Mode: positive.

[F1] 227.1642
strong (>30%): 109.101 [C8H13+] 127.112 [C8H15O+] 151.112 [C10H15O+ (C3H8O2 lost)] 191.141 209.153 [C13H21O2+ (H2O lost)] 227.164 [C13H23O3+ precursor]
medium (5-30%): 99.043 [C5H7O2+] 123.082 127.076 [C7H11O2+] 149.136
ID: C13H23O3+; most likely C13H22O3 as [M+H]+. No structure assigned. tR 2.8 min.

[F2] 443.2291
strong (>30%): 443.229 [C23H31N4O5+ precursor]
medium (5-30%): 114.103 [C5H12N3+] 131.128 [C5H15N4+] 225.091 [C15H13O2+]
weak (<5%): 207.079 226.093 267.102 [C17H15O3+] 285.113 [C17H17O4+] 384.183 408.190 [C23H26N3O4+ (H2O + NH3 lost)]
ID: C23H31N4O5+; most likely C23H30N4O5 as [M+H]+. No structure assigned. tR 2.8 min.

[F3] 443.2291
strong (>30%): 443.229 [C23H31N4O5+ precursor]
medium (5-30%): 114.102 [C5H12N3+] 131.128 [C5H15N4+] 225.091 [C15H13O2+]
weak (<5%): 207.080 [C15H11O+] 226.093 267.102 [C17H15O3+] 285.112 [C17H17O4+] 384.179 [C22H26NO5+ (CH5N3 lost)] 425.217 [C23H29N4O4+ (H2O lost)]
ID: C23H31N4O5+; most likely C23H30N4O5 as [M+H]+. No structure assigned. tR 2.8 min.

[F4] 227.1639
strong (>30%): 109.102 [C8H13+] 127.112 [C8H15O+] 151.112 [C10H15O+ (C3H8O2 lost)] 209.154 [C13H21O2+ (H2O lost)] 227.165 [C13H23O3+ precursor]
medium (5-30%): 121.101 [C9H13+] 123.081 [C8H11O+] 125.097 [C8H13O+] 149.132 [C11H17+ (C2H6O3 lost)] 191.143 [C13H19O+ (2 H2O lost)]
ID: The ion is C13H23O3+. tR 2.8 min.

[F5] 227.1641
strong (>30%): 209.153 [C13H21O2+ (H2O lost)] 227.167
medium (5-30%): 109.101 [C8H13+] 123.080 [C8H11O+] 125.097 127.112 [C8H15O+] 149.132 [C11H17+ (C2H6O3 lost)] 151.111 [C10H15O+ (C3H8O2 lost)] 169.122 [C10H17O2+ (C3H6O lost)] 191.144 [C13H19O+ (2 H2O lost)]
ID: C13H23O3+; most likely C13H22O3 as [M+H]+. No structure assigned. tR 2.8 min.
Possible structures for C13H22O3 [M+H]+ (probability): 6,6-dimethyl-2,5,10-undecanetrione, CC(=O)CCCC(C)(C)C(=O)CCC(C)=O: 19%; not listed: 81%

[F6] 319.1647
strong (>30%): 148.075 [C9H10NO+] 166.087 [C9H12NO2+] 194.081 [C10H12NO3+] 301.154 [C17H21N2O3+ (H2O lost)]
medium (5-30%): 195.084 256.097 [C15H14NO3+ (C2H9NO lost)] 273.156 291.172 302.156 319.162 [C17H23N2O4+ precursor]
ID: C17H23N2O4+; most likely C17H22N2O4 as [M+H]+. No structure assigned. tR 3.3 min.

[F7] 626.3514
strong (>30%): 133.086 [C6H13O3+] 177.112 [C8H17O4+] 199.127 626.351 [C30H53NNaO11+ precursor]
medium (5-30%): 89.060 [C4H9O2+] 134.087 221.142 [C13H19NO2+•] 265.156 623.879 624.381
ID: The ion is C30H53NNaO11+. This ion alone may not settle the call. tR 3.5 min.

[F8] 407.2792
strong (>30%): 353.247 [C24H33O2+ (3 H2O lost)] 371.259 [C24H35O3+ (2 H2O lost)] 389.266 [C24H37O4+ (H2O lost)]
medium (5-30%): 197.131 213.164 [C16H21+] 307.244 325.253 [C23H33O+ (CH6O4 lost)] 335.237 [C24H31O+ (H8O4 lost)] 405.189 407.276 [C24H39O5+ precursor]
ID: The ion is C24H39O5+. Class: Steroids and steroid derivatives. tR 3.7 min.

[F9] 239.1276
strong (>30%): 105.033 [C7H5O+] 163.075 [C10H11O2+ (C3H8O2 lost)]
medium (5-30%): 164.078
ID: C13H19O4+; most likely C13H18O4 as [M+H]+. No structure assigned. Class: Benzene and substituted derivatives. tR 3.8 min.
Possible structures for C13H18O4 [M+H]+ (probability): 1-(2-hydroxypropoxy)propan-2-yl benzoate, CC(O)COCC(C)OC(=O)c1ccccc1: 30%; 3-(3-hydroxypropoxy)propyl benzoate, O=C(OCCCOCCCO)c1ccccc1: 12%; 2-(2-hydroxypropoxy)propyl benzoate, CC(O)COC(C)COC(=O)c1ccccc1: 6%; 1-(1-hydroxypropan-2-yloxy)propan-2-yl benzoate, CC(CO)OCC(C)OC(=O)c1ccccc1: 6%; 2-(1-hydroxypropan-2-yloxy)propyl benzoate, CC(CO)OC(C)COC(=O)c1ccccc1: 3%; not listed: 43%

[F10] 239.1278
strong (>30%): 105.034 [C7H5O+] 163.075 [C10H11O2+ (C3H8O2 lost)]
medium (5-30%): 164.078
ID: C13H19O4+; most likely C13H18O4 as [M+H]+. No structure assigned. tR 3.9 min.
Possible structures for C13H18O4 [M+H]+ (probability): 1-(2-hydroxypropoxy)propan-2-yl benzoate, CC(O)COCC(C)OC(=O)c1ccccc1: 30%; 3-(3-hydroxypropoxy)propyl benzoate, O=C(OCCCOCCCO)c1ccccc1: 12%; 2-(2-hydroxypropoxy)propyl benzoate, CC(O)COC(C)COC(=O)c1ccccc1: 6%; 1-(1-hydroxypropan-2-yloxy)propan-2-yl benzoate, CC(CO)OCC(C)OC(=O)c1ccccc1: 6%; 2-(1-hydroxypropan-2-yloxy)propyl benzoate, CC(CO)OC(C)COC(=O)c1ccccc1: 3%; not listed: 43%

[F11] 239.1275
strong (>30%): 105.034 [C7H5O+] 163.075 [C10H11O2+ (C3H8O2 lost)]
medium (5-30%): 164.078
ID: C13H19O4+; most likely C13H18O4 as [M+H]+. No structure assigned. tR 3.9 min.
Possible structures for C13H18O4 [M+H]+ (probability): 1-(2-hydroxypropoxy)propan-2-yl benzoate, CC(O)COCC(C)OC(=O)c1ccccc1: 30%; 3-(3-hydroxypropoxy)propyl benzoate, O=C(OCCCOCCCO)c1ccccc1: 12%; 2-(2-hydroxypropoxy)propyl benzoate, CC(O)COC(C)COC(=O)c1ccccc1: 6%; 1-(1-hydroxypropan-2-yloxy)propan-2-yl benzoate, CC(CO)OCC(C)OC(=O)c1ccccc1: 6%; 2-(1-hydroxypropan-2-yloxy)propyl benzoate, CC(CO)OC(C)COC(=O)c1ccccc1: 3%; not listed: 43%

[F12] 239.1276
strong (>30%): 105.033 [C7H5O+] 163.075 [C10H11O2+ (C3H8O2 lost)]
medium (5-30%): 164.078
ID: C13H19O4+; most likely C13H18O4 as [M+H]+. No structure assigned. Class: Benzene and substituted derivatives. tR 3.9 min.
Possible structures for C13H18O4 [M+H]+ (probability): 1-(2-hydroxypropoxy)propan-2-yl benzoate, CC(O)COCC(C)OC(=O)c1ccccc1: 30%; 3-(3-hydroxypropoxy)propyl benzoate, O=C(OCCCOCCCO)c1ccccc1: 12%; 2-(2-hydroxypropoxy)propyl benzoate, CC(O)COC(C)COC(=O)c1ccccc1: 6%; 1-(1-hydroxypropan-2-yloxy)propan-2-yl benzoate, CC(CO)OCC(C)OC(=O)c1ccccc1: 6%; 2-(1-hydroxypropan-2-yloxy)propyl benzoate, CC(CO)OC(C)COC(=O)c1ccccc1: 3%; not listed: 43%

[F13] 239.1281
strong (>30%): 105.034 [C7H5O+] 163.075 [C10H11O2+ (C3H8O2 lost)]
medium (5-30%): 164.078
ID: C13H19O4+; most likely C13H18O4 as [M+H]+. No structure assigned. Class: Benzene and substituted derivatives. tR 3.9 min.
Possible structures for C13H18O4 [M+H]+ (probability): 1-(2-hydroxypropoxy)propan-2-yl benzoate, CC(O)COCC(C)OC(=O)c1ccccc1: 30%; 3-(3-hydroxypropoxy)propyl benzoate, O=C(OCCCOCCCO)c1ccccc1: 12%; 2-(2-hydroxypropoxy)propyl benzoate, CC(O)COC(C)COC(=O)c1ccccc1: 6%; 1-(1-hydroxypropan-2-yloxy)propan-2-yl benzoate, CC(CO)OCC(C)OC(=O)c1ccccc1: 6%; 2-(1-hydroxypropan-2-yloxy)propyl benzoate, CC(CO)OC(C)COC(=O)c1ccccc1: 3%; not listed: 43%

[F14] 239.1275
strong (>30%): 105.033 [C7H5O+] 163.075 [C10H11O2+ (C3H8O2 lost)]
medium (5-30%): 117.091 [C6H13O2+] 164.078
ID: C13H19O4+; most likely C13H18O4 as [M+H]+. No structure assigned. Class: Benzene and substituted derivatives. tR 4.0 min.
Possible structures for C13H18O4 [M+H]+ (probability): 1-(2-hydroxypropoxy)propan-2-yl benzoate, CC(O)COCC(C)OC(=O)c1ccccc1: 30%; 3-(3-hydroxypropoxy)propyl benzoate, O=C(OCCCOCCCO)c1ccccc1: 12%; 2-(2-hydroxypropoxy)propyl benzoate, CC(O)COC(C)COC(=O)c1ccccc1: 6%; 1-(1-hydroxypropan-2-yloxy)propan-2-yl benzoate, CC(CO)OCC(C)OC(=O)c1ccccc1: 6%; 2-(1-hydroxypropan-2-yloxy)propyl benzoate, CC(CO)OC(C)COC(=O)c1ccccc1: 3%; not listed: 43%

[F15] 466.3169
strong (>30%): 337.252 [C24H33O+] 412.285 [C26H38NO3+ (3 H2O lost)] 413.289 430.295 [C26H40NO4+ (2 H2O lost)]
medium (5-30%): 227.144 319.243 [C24H31+] 431.299 448.306 [C26H42NO5+ (H2O lost)] 449.314 466.322
ID: C26H43NO6, seen as [M+H]+. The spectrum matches glycocholic acid, CC(CCC(=O)NCC(=O)O)C1CCC2C3C(O)CC4CC(O)CCC4(C)C3CC(O)C12C (MSI level 2). Belongs to Lipids and lipid-like molecules > Steroids and steroid derivatives. tR 4.1 min.

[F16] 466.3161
strong (>30%): 412.285 [C26H38NO3+ (3 H2O lost)] 430.295 [C26H40NO4+ (2 H2O lost)]
medium (5-30%): 209.132 [C16H17+] 227.143 [C16H19O+] 319.242 [C24H31+] 337.251 [C24H33O+] 413.288 431.298 448.305 [C26H42NO5+ (H2O lost)] 466.317 [C26H44NO6+ precursor]
ID: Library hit: glycocholic acid; C26H43NO6; [M+H]+; CC(CCC(=O)NCC(=O)O)C1CCC2C3C(O)CC4CC(O)CCC4(C)C3CC(O)C12C. (Lipids and lipid-like molecules > Steroids and steroid derivatives). tR 4.1 min.

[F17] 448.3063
strong (>30%): 337.249 412.285 [C26H38NO3+ (2 H2O lost)] 430.293 [C26H40NO4+ (H2O lost)] 448.311
medium (5-30%): 133.103 159.114 319.242 [C24H31+] 413.286 431.290 446.230
ID: The ion is C26H42NO5+. Class: Steroids and steroid derivatives. tR 4.1 min.
Possible structures (probability): 7-oxo-glycolithocholate, CC(CCC(=O)NCC(=O)O)C1CCC2C3C(=O)CC4CC(O)CCC4(C)C3CCC12C as [M+H]+: 21%; CC(CCC(=O)NCC(=O)O)C1CCC2C3CC(O)C4CC(O)CCC4(C)C3CC(O)C12C as [M+H-H2O]+: 4%; not listed: 75%

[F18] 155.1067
strong (>30%): 109.101 [C8H13+ (CH2O2 lost)] 137.096 [C9H13O+ (H2O lost)] 155.106 [C9H15O2+ precursor]
medium (5-30%): 81.034 [C5H5O+ (C4H10O lost)] 95.049 [C6H7O+ (C3H8O lost)]
weak (<5%): 81.070 [C6H9+ (C3H6O2 lost)]
ID: C9H15O2+; most likely C9H14O2 as [M+H]+. No structure assigned. tR 4.1 min.
Possible structures for C9H14O2 [M+H]+ (probability): 2-nonen-4-olide, CCCCCC1C=CC(=O)O1: 43%; 2-butan-2-yl-2,3-dihydropyran-6-one, CCC(C)C1CC=CC(=O)O1: 5%; 2-butyl-3-methyl-2H-furan-5-one, CCCCC1OC(=O)C=C1C: 3%; not listed: 49%

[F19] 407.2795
strong (>30%): 353.247 [C24H33O2+ (3 H2O lost)] 371.258 [C24H35O3+ (2 H2O lost)] 389.268 [C24H37O4+ (H2O lost)]
medium (5-30%): 243.137 307.241 [C23H31+] 354.252 369.243 387.254 390.273 407.278 [C24H39O5+ precursor]
ID: C24H38O5, [M+H]+: 3-alpha-7-beta-12-keto or an isomer (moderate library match). CC(CCC(=O)O)C1CCC2C3C(O)CC4CC(O)CCC4(C)C3CC(=O)C12C The isomer 7-Ketodeoxycholic acid (CC(CCC(=O)O)C1CCC2C3C(=O)CC4CC(O)CCC4(C)C3CC(O)C12C) fits about as well. tR 4.2 min.

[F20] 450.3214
strong (>30%): 414.299 [C26H40NO3+ (2 H2O lost)] 432.313
medium (5-30%): 158.082 161.134 201.164 [C15H21+] 215.179 [C16H23+] 339.272 340.274 415.306 433.311
ID: Glycoursodeoxycholic acid, C26H43NO5, [M+H]+, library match (level 2). SMILES CC(CCC(=O)NCC(=O)O)C1CCC2C3C(O)CC4CC(O)CCC4(C)C3CCC12C. Class: Lipids and lipid-like molecules / Steroids and steroid derivatives. tR 4.6 min.

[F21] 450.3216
strong (>30%): 414.301 [C26H40NO3+ (2 H2O lost)] 432.311 [C26H42NO4+ (H2O lost)]
medium (5-30%): 321.259 [C24H33+] 339.268 [C24H35O+] 415.304 433.314
weak (<5%): 158.079 201.166 215.180 [C16H23+] 340.272
ID: C26H43NO5, seen as [M+H]+. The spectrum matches Glycoursodeoxycholic acid, O=C(CCC(C)C1CCC2C3C(O)CC4CC(O)CCC4(C)C3CCC12C)NCC(=O)O (MSI level 2). Ambiguous: Glycohyodeoxycholic acid (CC(CCC(=O)NCC(=O)O)C1CCC2C3CC(O)C4CC(O)CCC4(C)C3CCC12C) fits too. Compound class: Lipids and lipid-like molecules / Steroids and steroid derivatives. tR 4.6 min.

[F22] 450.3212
strong (>30%): 414.300 [C26H40NO3+ (2 H2O lost)]
medium (5-30%): 158.079 215.179 [C16H23+] 321.255 339.268 [C24H35O+] 415.302 416.309 432.311 [C26H42NO4+ (H2O lost)]
weak (<5%): 76.039 201.164 [C15H21+]
ID: C26H43NO5, seen as [M+H]+. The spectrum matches Glycoursodeoxycholic acid, CC(CCC(=O)NCC(=O)O)C1CCC2C3C(O)CC4CC(O)CCC4(C)C3CCC12C (MSI level 2). Could also be glycodeoxycholic acid (CC(CCC(=O)NCC(=O)O)C1CCC2C3CCC4CC(O)CCC4(C)C3CC(O)C12C). Compound class: Steroids and steroid derivatives. tR 4.7 min.

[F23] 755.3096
strong (>30%): 755.309 [C34H52NaO17+ precursor]
medium (5-30%): 195.117 [C15H15+] 253.157 515.223 [C26H36NaO9+] 635.268 695.291 696.284
weak (<5%): 335.162 395.177 636.272
ID: The ion is C34H52NaO17+. tR 4.8 min.

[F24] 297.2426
strong (>30%): 81.070 [C6H9+] 83.086 [C6H11+] 127.111 [C8H15O+] 233.226 [C17H29+ (CH2O2 + H2O lost)] 279.232 [C18H31O2+ (H2O lost)] 280.234 297.241 [C18H33O3+ precursor]
medium (5-30%): 95.084 135.117 [C10H15+] 150.135
ID: The ion is C18H33O3+. tR 4.8 min.

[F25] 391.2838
strong (>30%): 337.253 [C24H33O+ (3 H2O lost)] 355.262 [C24H35O2+ (2 H2O lost)] 373.274 [C24H37O3+ (H2O lost)]
medium (5-30%): 145.102 159.117 [C12H15+] 213.162 338.259 356.266 374.277 391.283 [C24H39O4+ precursor]
ID: Level 3: C24H38O4 | [M+H]+ | 3a,7k-chenodeoxy-cholic-acid or isomer | CC(CCC(=O)O)C1CCC2C3C(=O)CC4CC(O)CCC4(C)C3CCC12C. Class: Steroids and steroid derivatives. tR 4.9 min.

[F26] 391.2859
strong (>30%): 309.258 [C23H33+ (CH6O4 lost)] 355.262 [C24H35O2+ (2 H2O lost)] 373.275 [C24H37O3+ (H2O lost)]
medium (5-30%): 145.101 [C11H13+] 215.179 [C16H23+] 310.260 337.254 356.266 374.277 391.286 [C24H39O4+ precursor]
ID: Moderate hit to 12-Ketolithocholic acid, C12CCC(C(C)CCC(=O)O)C1(C)C(=O)CC1C2CCC2CC(O)CCC21C; C24H38O4 as [M+H]+. The formula is firmer than the structure. Belongs to Lipids and lipid-like molecules / Steroids and steroid derivatives. tR 4.9 min.

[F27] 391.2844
strong (>30%): 309.257 [C23H33+ (CH6O4 lost)] 355.264 [C24H35O2+ (2 H2O lost)] 373.274 [C24H37O3+ (H2O lost)]
medium (5-30%): 145.101 [C11H13+] 215.179 [C16H23+] 310.261 337.253 [C24H33O+ (3 H2O lost)] 356.267 374.278 391.284 [C24H39O4+ precursor]
ID: Level 2: 12-Ketolithocholic acid | C24H38O4 | [M+H]+ | CC(CCC(=O)O)C1CCC2C3CCC4CC(O)CCC4(C)C3CC(=O)C12C. Belongs to Steroids and steroid derivatives. tR 4.9 min.

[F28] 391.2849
strong (>30%): 309.258 [C23H33+ (CH6O4 lost)] 355.264 [C24H35O2+ (2 H2O lost)] 373.274 [C24H37O3+ (H2O lost)]
medium (5-30%): 145.102 [C11H13+] 310.261 337.253 [C24H33O+ (3 H2O lost)] 338.256 356.266 374.277 391.286 [C24H39O4+ precursor]
ID: C24H38O4, seen as [M+H]+. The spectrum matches 12-Ketolithocholic acid, CC(CCC(=O)O)C1CCC2C3CCC4CC(O)CCC4(C)C3CC(=O)C12C (MSI level 2). Class: Lipids and lipid-like molecules > Steroids and steroid derivatives. tR 4.9 min.

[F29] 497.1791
strong (>30%): 497.179 [C25H30NaO9+ precursor]
medium (5-30%): 233.078 [C11H14NaO4+] 381.095 [C19H18NaO7+]
weak (<5%): 234.080 261.106 277.068 [C12H14NaO6+] 295.168 382.103 [C19H19NaO7+•] 435.244 495.285
ID: C25H30NaO9+; most likely C25H30O9 as [M+Na]+. No structure assigned. Class: Benzene and substituted derivatives. tR 4.9 min.

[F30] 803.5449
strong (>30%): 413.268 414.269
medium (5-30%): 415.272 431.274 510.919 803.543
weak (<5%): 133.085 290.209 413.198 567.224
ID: The ion is C48H76NaO8+. Class: Steroids and steroid derivatives. tR 5.0 min.

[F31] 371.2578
strong (>30%): 147.117 [C11H15+] 325.252 [C23H33O+ (CH2O2 lost)] 371.259
medium (5-30%): 145.100 183.113 307.244 326.250 335.239 353.249 [C24H33O2+ (H2O lost)] 369.097
ID: The ion is C24H35O3+. tR 5.0 min.

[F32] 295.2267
strong (>30%): 277.216 [C18H29O2+ (H2O lost)] 279.229 295.227 [C18H31O3+ precursor]
medium (5-30%): 91.056 127.112 [C8H15O+] 131.079 137.060 [C8H9O2+] 147.116 [C11H15+] 179.142 [C12H19O+] 231.209 [C17H27+ (CH2O2 + H2O lost)]
ID: The ion is C18H31O3+. tR 5.2 min.

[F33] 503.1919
strong (>30%): 149.059 [C9H9O2+]
medium (5-30%): 105.033 [C7H5O+] 150.063 193.087 293.104 337.127 [C17H21O7+]
ID: C26H31O10+; most likely C26H30O10 as [M+H]+. No structure assigned. Class: Benzene and substituted derivatives. tR 5.4 min.
Possible structures for C26H30O10 [M+H]+ (probability): O=C(CCC(=O)OCCOCCOC(=O)c1ccccc1)OCCOCCOC(=O)c1ccccc1 (in silico): 22%; not listed: 78%

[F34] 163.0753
strong (>30%): 163.075 [C10H11O2+ precursor]
medium (5-30%): 105.034 [C7H5O+ (C3H6O lost)] 119.049 [C8H7O+ (C2H4O lost)]
weak (<5%): 121.104
ID: The ion is C10H11O2+. tR 5.6 min.

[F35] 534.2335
strong (>30%): 149.059 [C9H9O2+]
medium (5-30%): 105.034 [C7H5O+] 150.064 193.086 [C11H13O3+] 307.119 [C16H19O6+] 351.137 531.366
weak (<5%): 113.060 [C6H9O2+] 151.069 269.220
ID: C27H36NO10+; most likely C27H32O10 as [M+NH4]+. No structure assigned. tR 5.7 min.
Possible structures for C27H32O10 [M+NH4]+ (probability): O=C(CCCC(=O)OCCOCCOC(=O)c1ccccc1)OCCOCCOC(=O)c1ccccc1 (in silico): 20%; not listed: 80%

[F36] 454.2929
strong (>30%): 313.275 [C19H37O3+]
medium (5-30%): 95.084 198.053 [C5H13NO5P+] 282.277 [C18H36NO+] 313.215 [C14H34O5P+] 314.279 357.151 436.258 436.288
weak (<5%): 393.243
ID: LPE 16:0, C21H44NO7P, [M+H]+; lysophosphatidylethanolamine by its class-specific fragments. tR 5.7 min.

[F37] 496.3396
strong (>30%): 184.073 [C5H15NO4P+] 496.340 [C24H51NO7P+ precursor]
medium (5-30%): 104.107 [C5H14NO+] 125.000 [C2H6O4P+] 185.075 258.110 [C8H21NO6P+] 478.324
weak (<5%): 313.278
ID: Fragments are those of a lysophosphatidylcholine. Mass fits LPC 16:0, C24H50NO7P, as [M+H]+. Branching and the place of the chain on the backbone are not determined. tR 5.7 min.

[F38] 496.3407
strong (>30%): 184.072 [C9H12O4+•] 496.339 [C24H51NO7P+ precursor]
medium (5-30%): 104.107 [C5H14NO+] 313.268 478.335
weak (<5%): 86.096 [C5H12N+] 124.997 185.076 479.334 493.287
ID: Fragments are those of a lysophosphatidylcholine. Mass fits LPC 16:0, C24H50NO7P, as [M+H]+. The spectrum gives chain length, not branching or attachment site. tR 5.8 min.

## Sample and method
Source: Homo sapiens
Instrument: maXis
Material: feces
Title: Danone fermentation study
Keywords: fecal, fermentation, fermented foods
